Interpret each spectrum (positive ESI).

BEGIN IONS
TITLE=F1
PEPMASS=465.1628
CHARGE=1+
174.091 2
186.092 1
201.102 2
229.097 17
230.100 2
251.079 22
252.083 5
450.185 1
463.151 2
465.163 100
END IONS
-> Composition C23H26N2NaO7+; not identified further. This ion alone may not settle the call. Estimated probability 0.92. Eluted at 28.0 min.
Peak formulas, by exact mass: 465.163 C23H26N2NaO7+ (precursor) | 251.079 C13H12N2NaO2+ | 229.097 C13H13N2O2+ | 201.102 C12H13N2O+ | 186.092 C12H12NO+ | 174.091 C11H12NO+

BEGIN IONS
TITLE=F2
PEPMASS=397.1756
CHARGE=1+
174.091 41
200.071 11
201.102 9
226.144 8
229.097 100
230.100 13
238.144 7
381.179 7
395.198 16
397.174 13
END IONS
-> Likely formula C22H24N2O5 ([M+H]+, ion C22H25N2O5+). Estimated probability 0.97. Eluted at 28.0 min.
Peak formulas, by exact mass: 397.174 C22H25N2O5+ (precursor) | 238.144 C13H20NO3+ | 229.097 C13H13N2O2+ | 226.144 C12H20NO3+ | 201.102 C12H13N2O+ | 200.071 C12H10NO2+ | 174.091 C11H12NO+

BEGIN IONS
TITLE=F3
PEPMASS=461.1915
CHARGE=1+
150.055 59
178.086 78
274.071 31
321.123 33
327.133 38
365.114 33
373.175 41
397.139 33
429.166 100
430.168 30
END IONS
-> Likely formula C23H28N2O8 ([M+H]+, ion C23H29N2O8+). Estimated probability 0.92. Eluted at 28.0 min.
Peak formulas, by exact mass: 429.166 C22H25N2O7+ | 397.139 C21H21N2O6+ | 373.175 C20H25N2O5+ | 365.114 C20H17N2O5+ | 327.133 C18H19N2O4+ | 321.123 C16H19NO6+• | 274.071 C14H12NO5+ | 178.086 C10H12NO2+ | 150.055 C8H8NO2+

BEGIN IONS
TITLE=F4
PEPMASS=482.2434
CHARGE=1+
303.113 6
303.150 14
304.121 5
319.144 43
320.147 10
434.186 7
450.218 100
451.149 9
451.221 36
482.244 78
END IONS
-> Likely formula C30H31N3O3 ([M+H]+, ion C30H32N3O3+). Estimated probability 0.91. Eluted at 28.0 min.
Peak formulas, by exact mass: 482.244 C30H32N3O3+ (precursor) | 450.218 C29H28N3O2+ | 434.186 C28H24N3O2+ | 319.144 C20H19N2O2+ | 303.150 C20H19N2O+ | 303.113 C19H15N2O2+

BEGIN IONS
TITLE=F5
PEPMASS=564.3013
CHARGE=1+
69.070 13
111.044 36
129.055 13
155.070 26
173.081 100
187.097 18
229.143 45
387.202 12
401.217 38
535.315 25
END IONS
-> Likely formula C26H42O12 ([M+NH4]+, ion C26H46NO12+). Likely class: Carboxylic acids and derivatives. Estimated probability 0.97. Eluted at 28.1 min.
Peak formulas, by exact mass: 401.217 C20H33O8+ | 387.202 C19H31O8+ | 229.143 C12H21O4+ | 187.097 C9H15O4+ | 173.081 C8H13O4+ | 155.070 C8H11O3+ | 129.055 C6H9O3+ | 111.044 C6H7O2+ | 69.070 C5H9+

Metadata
Species: Mitragyna speciosa
Acquired on: Q Exactive Plus
Method: positive mode, Q Exactive Plus
Strain: red vein
Material: leaf
Study: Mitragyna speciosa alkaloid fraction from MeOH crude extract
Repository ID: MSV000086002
